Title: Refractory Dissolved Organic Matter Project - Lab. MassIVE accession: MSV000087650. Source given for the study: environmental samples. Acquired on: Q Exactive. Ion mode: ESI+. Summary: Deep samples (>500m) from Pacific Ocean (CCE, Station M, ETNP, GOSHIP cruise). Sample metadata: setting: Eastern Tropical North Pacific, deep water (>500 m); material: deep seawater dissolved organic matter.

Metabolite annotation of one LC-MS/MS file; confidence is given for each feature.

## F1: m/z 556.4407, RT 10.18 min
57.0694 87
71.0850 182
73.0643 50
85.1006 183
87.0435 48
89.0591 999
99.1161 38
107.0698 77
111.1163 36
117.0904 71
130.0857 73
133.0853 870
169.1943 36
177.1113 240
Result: The ion is C28H62NO9+. Confidence 1.00.
Peak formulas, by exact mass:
m/z 177.1113 C8H17O4+
m/z 133.0853 C6H13O3+
m/z 117.0904 C6H13O2+
m/z 107.0698 C4H11O3+
m/z 89.0591 C4H9O2+
m/z 87.0435 C4H7O2+
m/z 85.1006 C6H13+
m/z 73.0643 C4H9O+
m/z 71.0850 C5H11+
m/z 57.0694 C4H9+

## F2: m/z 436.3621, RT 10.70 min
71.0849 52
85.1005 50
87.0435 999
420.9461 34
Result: Likely formula C23H46O6 ([M+NH4]+, ion C23H50NO6+). Confidence 0.97.
Peak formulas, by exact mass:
m/z 87.0435 C4H7O2+
m/z 85.1005 C6H13+
m/z 71.0849 C5H11+
Possible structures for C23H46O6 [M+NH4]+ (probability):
2-[2-[2-(2-tridecoxyethoxy)ethoxy]ethoxy]ethyl acetate, CCCCCCCCCCCCCOCCOCCOCCOCCOC(C)=O (46%)
something else (54%)

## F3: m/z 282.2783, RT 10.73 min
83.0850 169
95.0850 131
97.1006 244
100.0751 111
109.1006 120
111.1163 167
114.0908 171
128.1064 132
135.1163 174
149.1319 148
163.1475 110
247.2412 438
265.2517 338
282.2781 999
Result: C18H35NO, seen as [M+H]+: FA 18:1 amide. Class: fatty acid amide.
Peak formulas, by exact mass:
m/z 282.2781 C18H36NO+ precursor
m/z 265.2517 C18H33O+
m/z 247.2412 C18H31+
m/z 149.1319 C11H17+
m/z 135.1163 C10H15+
m/z 128.1064 C7H14NO+
m/z 114.0908 C6H12NO+
m/z 111.1163 C8H15+
m/z 109.1006 C8H13+
m/z 100.0751 C5H10NO+
m/z 97.1006 C7H13+
m/z 95.0850 C7H11+
m/z 83.0850 C6H11+

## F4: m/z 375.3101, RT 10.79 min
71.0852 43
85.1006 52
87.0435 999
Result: Likely formula C21H42O5 ([M+H]+, ion C21H43O5+). Confidence 0.98.
Peak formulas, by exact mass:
m/z 87.0435 C4H7O2+
m/z 85.1006 C6H13+
m/z 71.0852 C5H11+
Possible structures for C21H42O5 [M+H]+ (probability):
2-[2-(2-tridecoxyethoxy)ethoxy]ethyl acetate, CCCCCCCCCCCCCOCCOCCOCCOC(C)=O (28%)
nonyl 4-[2-(2-butoxyethoxy)ethoxy]butanoate, CCCCCCCCCOC(=O)CCCOCCOCCOCCCC (3%)
something else (69%)

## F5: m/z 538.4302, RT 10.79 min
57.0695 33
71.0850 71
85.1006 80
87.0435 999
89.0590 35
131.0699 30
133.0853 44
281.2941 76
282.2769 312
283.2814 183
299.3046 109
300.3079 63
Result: The ion is C28H60NO8+. Confidence 0.99.
Peak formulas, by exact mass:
m/z 282.2769 C18H36NO+
m/z 87.0435 C4H7O2+
m/z 85.1006 C6H13+
m/z 71.0850 C5H11+

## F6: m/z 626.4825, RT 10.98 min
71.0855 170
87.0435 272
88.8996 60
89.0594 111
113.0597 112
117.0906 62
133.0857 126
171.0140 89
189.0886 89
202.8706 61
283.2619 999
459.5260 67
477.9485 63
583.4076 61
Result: Likely formula C32H64O10 ([M+NH4]+, ion C32H68NO10+). Likely class: Fatty Acyls. Confidence 0.94.
Peak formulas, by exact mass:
m/z 283.2619 C18H35O2+
m/z 133.0857 C6H13O3+
m/z 117.0906 C6H13O2+
m/z 113.0597 C6H9O2+
m/z 89.0594 C4H9O2+
m/z 87.0435 C4H7O2+
m/z 71.0855 C5H11+
Possible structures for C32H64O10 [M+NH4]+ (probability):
CCCCCCCCCCCCCCCC(=O)OCCOCCOCCOCCOCCOCCOCCOCCO (49%)
something else (51%)

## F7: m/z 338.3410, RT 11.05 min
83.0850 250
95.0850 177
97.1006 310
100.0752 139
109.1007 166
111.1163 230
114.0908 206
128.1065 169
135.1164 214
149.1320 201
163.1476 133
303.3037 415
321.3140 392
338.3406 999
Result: The ion is C22H44NO+. Likely class: Fatty Acyls. Confidence 1.00.
Peak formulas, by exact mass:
m/z 338.3406 C22H44NO+ precursor
m/z 321.3140 C22H41O+
m/z 303.3037 C22H39+
m/z 163.1476 C12H19+
m/z 149.1320 C11H17+
m/z 135.1164 C10H15+
m/z 128.1065 C7H14NO+
m/z 114.0908 C6H12NO+
m/z 111.1163 C8H15+
m/z 109.1007 C8H13+
m/z 100.0752 C5H10NO+
m/z 97.1006 C7H13+
m/z 95.0850 C7H11+
m/z 83.0850 C6H11+

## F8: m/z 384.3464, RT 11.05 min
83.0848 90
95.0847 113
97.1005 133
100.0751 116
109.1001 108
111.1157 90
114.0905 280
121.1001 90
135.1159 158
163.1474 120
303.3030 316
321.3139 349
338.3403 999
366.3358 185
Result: Likely formula C23H45NO3 ([M+H]+, ion C23H46NO3+). Confidence 0.94.
Peak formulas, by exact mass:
m/z 366.3358 C23H44NO2+
m/z 338.3403 C22H44NO+
m/z 321.3139 C22H41O+
m/z 303.3030 C22H39+
m/z 163.1474 C12H19+
m/z 135.1159 C10H15+
m/z 121.1001 C9H13+
m/z 114.0905 C6H12NO+
m/z 111.1157 C8H15+
m/z 109.1001 C8H13+
m/z 100.0751 C5H10NO+
m/z 97.1005 C7H13+
m/z 95.0847 C7H11+
m/z 83.0848 C6H11+

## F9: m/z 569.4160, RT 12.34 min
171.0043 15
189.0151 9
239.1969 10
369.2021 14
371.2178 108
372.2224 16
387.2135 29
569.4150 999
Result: Likely formula C34H58O5 ([M+Na]+, ion C34H58NaO5+). Likely class: Benzene and substituted derivatives. Confidence 0.99.
Peak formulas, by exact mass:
m/z 569.4150 C34H58NaO5+ precursor
m/z 387.2135 C21H32NaO5+
m/z 371.2178 C21H32NaO4+
m/z 369.2021 C21H30NaO4+
m/z 239.1969 C13H28NaO2+
m/z 189.0151 C8H6NaO4+

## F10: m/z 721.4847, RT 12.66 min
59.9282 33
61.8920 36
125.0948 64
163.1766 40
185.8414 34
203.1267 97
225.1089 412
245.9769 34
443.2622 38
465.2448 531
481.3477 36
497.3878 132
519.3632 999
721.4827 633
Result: Likely formula C39H70O10 ([M+Na]+, ion C39H70NaO10+). Likely class: Glycerolipids. Confidence 0.97.
Peak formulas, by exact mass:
m/z 721.4827 C39H70NaO10+ precursor
m/z 519.3632 C29H52NaO6+
m/z 465.2448 C23H38NaO8+
m/z 225.1089 C10H18NaO4+
m/z 203.1267 C10H19O4+
m/z 125.0948 C8H13O+
Possible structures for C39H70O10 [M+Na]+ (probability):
CCCCCCCCCCCCCCCC(=O)OCC(COC(=O)CCCCCCCC(=O)OC)OC(=O)CCCCCCCC(=O)OC (in silico) (16%)
CCCCCCCCCCCCCCCC(=O)OC(COC(=O)CCCCCCCC(=O)OC)COC(=O)CCCCCCCC(=O)OC (in silico) (5%)
something else (79%)

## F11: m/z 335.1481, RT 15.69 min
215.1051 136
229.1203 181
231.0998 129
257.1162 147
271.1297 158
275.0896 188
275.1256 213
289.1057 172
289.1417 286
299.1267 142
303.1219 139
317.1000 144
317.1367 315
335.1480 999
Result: The ion is C18H23O6+. Confidence 0.98.
Peak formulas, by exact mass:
m/z 335.1480 C18H23O6+ precursor
m/z 317.1367 C18H21O5+
m/z 303.1219 C17H19O5+
m/z 299.1267 C18H19O4+
m/z 289.1417 C17H21O4+
m/z 289.1057 C16H17O5+
m/z 275.1256 C16H19O4+
m/z 275.0896 C15H15O5+
m/z 257.1162 C16H17O3+
m/z 231.0998 C14H15O3+
m/z 215.1051 C14H15O2+

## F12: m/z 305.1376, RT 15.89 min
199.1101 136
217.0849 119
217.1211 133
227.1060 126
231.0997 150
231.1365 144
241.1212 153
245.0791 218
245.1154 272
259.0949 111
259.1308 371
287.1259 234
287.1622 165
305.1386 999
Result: The ion is C17H21O5+. Confidence 0.99.
Peak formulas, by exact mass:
m/z 305.1386 C17H21O5+ precursor
m/z 287.1259 C17H19O4+
m/z 259.1308 C16H19O3+
m/z 259.0949 C15H15O4+
m/z 245.1154 C15H17O3+
m/z 245.0791 C14H13O4+
m/z 241.1212 C16H17O2+
m/z 231.1365 C15H19O2+
m/z 231.0997 C14H15O3+
m/z 227.1060 C15H15O2+
m/z 217.1211 C14H17O2+
m/z 217.0849 C13H13O3+
m/z 199.1101 C14H15O+
